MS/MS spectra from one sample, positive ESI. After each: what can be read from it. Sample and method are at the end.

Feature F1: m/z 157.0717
55.055	8
70.065	5	C4H8N+
83.049	23
86.071	5	C3H8N3+
86.096	6
98.060	9
100.039	4	C4H6NO2+
110.071	9
111.055	4
112.076	11
114.066	100	C4H8N3O+
116.071	8
140.045	4	C5H6N3O2+
157.072	7	precursor
Which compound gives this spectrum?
The ion is C5H9N4O2+. Retention time: 1.6 min.

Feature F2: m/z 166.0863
80.050	33	C5H6N+
84.960	17
87.044	36	C4H7O2+
93.070	11	C7H9+
107.085	14	C8H11+
108.044	10	C6H6NO+
120.081	100	C8H10N+
121.065	11	C8H9O+
124.050	28
136.075	10	C8H10NO+
138.055	13	C7H8NO2+
139.086	10
142.061	13
166.086	37	precursor
Annotation?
The ion is C9H12NO2+. Retention time: 1.6 min.

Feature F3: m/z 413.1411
120.065	18	C4H10NO3+
136.062	100	C5H6N5+ protonated adenine
137.066	2
162.041	86	C6H4N5O+
281.099	62	C10H13N6O4+
282.100	3
Which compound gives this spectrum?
C15H20N6O8, seen as [M+H]+. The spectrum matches N6-Threonylcarbamoyladenosine, CC(O)C(NC(=O)Nc1ncnc2c1ncn2C1OC(CO)C(O)C1O)C(=O)O (MSI level 2). Retention time: 1.7 min.

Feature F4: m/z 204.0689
60.045	12	C2H6NO+
73.011	54	C3H5S+
74.006	15	C2H4NS+
84.044	12	C4H6NO+
84.960	16
88.039	9	C3H6NO2+
99.026	52	C5H7S+
130.050	21	C5H8NO3+
135.008	7
144.138	8
145.032	100	C6H9O2S+
162.022	17	C5H8NO3S+
162.058	15	C6H12NO2S+
163.003	25
Annotation?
The ion is C8H14NO3S+. Retention time: 1.7 min.

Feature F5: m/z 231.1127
74.024	5	C2H4NO2+
118.086	7
130.065	16	C9H8N+ indolylmethyl (quinolinium)
137.060	8
144.081	8	C10H10N+
146.060	13	C9H8NO+
154.065	7	C11H8N+
157.087	6
158.096	100	C11H12N+
168.081	19	C12H10N+
168.102	6
188.070	29	C11H10NO2+
214.086	27	C13H12NO2+
231.112	14	precursor
Identity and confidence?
Putatively Tetrahydroharman-3-carboxylic acid (C13H14N2O2, [M+H]+): CC1NC(C(=O)O)Cc2c1[nH]c1ccccc21. Retention time: 1.7 min.

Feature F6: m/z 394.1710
59.050	60	C3H7O+
79.055	7	C6H7+
84.044	6
107.049	15	C7H7O+
109.101	35	C8H13+
114.066	7
119.086	7	C9H11+
130.050	57
137.096	44	C9H13O+
141.018	39	C6H5O4+
165.091	100	C10H13O2+
183.102	27	C10H15O3+
219.062	14
255.102	6
Which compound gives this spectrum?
The ion is C16H28NO10+. Retention time: 1.7 min.

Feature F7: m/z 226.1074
55.018	7	C3H3O+
69.070	24	C5H9+
83.060	4
84.044	60	C4H6NO+
86.096	5	C5H12N+
97.065	14	C6H9O+
102.055	14	C4H8NO2+
113.059	4
114.066	15
114.091	23	C6H12NO+
129.066	3
130.050	100	C5H8NO3+
180.102	8	C10H14NO2+
226.108	3	precursor
Identity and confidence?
The ion is C11H16NO4+. Retention time: 1.7 min.

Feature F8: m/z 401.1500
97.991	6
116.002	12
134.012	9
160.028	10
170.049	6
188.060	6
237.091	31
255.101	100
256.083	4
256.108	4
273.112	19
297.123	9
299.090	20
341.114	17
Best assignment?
No confident match or formula. Retention time: 1.8 min.

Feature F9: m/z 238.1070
74.060	26	C3H8NO+
91.054	45	C7H7+
102.055	28	C4H8NO2+
113.042	38
120.066	26	C4H10NO3+
120.080	51	C8H10N+
121.065	100	C8H9O+
136.076	40	C8H10NO+
173.063	51
175.079	29
177.967	66
192.101	24	C11H14NO2+
210.005	38
220.096	29	C12H14NO3+
Which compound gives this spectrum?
Ion C12H16NO4+, likely [M+H]+ of C12H15NO4; structure open. Retention time: 1.8 min.
Possible structures for C12H15NO4 [M+H]+ (probability): phenylacetylthreonine, CC(O)C(NC(=O)Cc1ccccc1)C(=O)O: 0.20; other: 0.80

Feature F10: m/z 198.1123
93.070	91	C7H9+
107.085	47	C8H11+
121.076	47
135.007	48
135.080	100	C9H11O+
135.092	41
145.101	43
152.082	45
153.091	75	C9H13O2+
163.087	90
163.111	55
171.088	52
181.098	78
181.121	47
Annotation?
The ion is C10H16NO3+. Retention time: 1.8 min.

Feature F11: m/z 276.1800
57.070	8	C4H9+
60.081	17	C3H10N+
61.040	26
84.081	12	C5H10N+
85.028	100	C4H5O2+
112.075	8	C6H10NO+
130.086	8	C6H12NO2+
153.127	4
170.064	3
172.096	5	C8H14NO3+
181.122	9	C11H17O2+
199.132	8	C11H19O3+
217.108	4	C10H17O5+
276.180	56	precursor
Which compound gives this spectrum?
Fragments are those of a acylcarnitine. Mass fits CAR 6:0;O, C13H25NO5, as [M+H]+. Retention time: 1.8 min.

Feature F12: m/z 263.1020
116.070	13	C5H10NO2+
120.081	12	C8H10N+
130.065	12	C9H8N+
149.060	3
157.076	100	C10H9N2+
158.060	16	C10H8NO+
158.079	4
175.086	55	C10H11N2O+
185.081	3
203.081	22	C11H11N2O2+
217.097	7	C12H13N2O2+
221.092	23	C11H13N2O3+
245.092	9	C13H13N2O3+
263.102	3	precursor
Best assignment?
The ion is C13H15N2O4+. Retention time: 1.8 min.

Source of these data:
Source: Homo sapiens
Mass spectrometer: Q Exactive
Study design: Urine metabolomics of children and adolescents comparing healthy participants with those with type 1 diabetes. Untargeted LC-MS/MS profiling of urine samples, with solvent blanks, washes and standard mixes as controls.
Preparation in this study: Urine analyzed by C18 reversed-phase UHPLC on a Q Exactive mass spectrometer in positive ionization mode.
Method: C18 RP-UHPLC positive mode, Q Exactive
Material: urine
Clinical group: type 1 diabetes
Title: SEED Grants - - Urine
Repository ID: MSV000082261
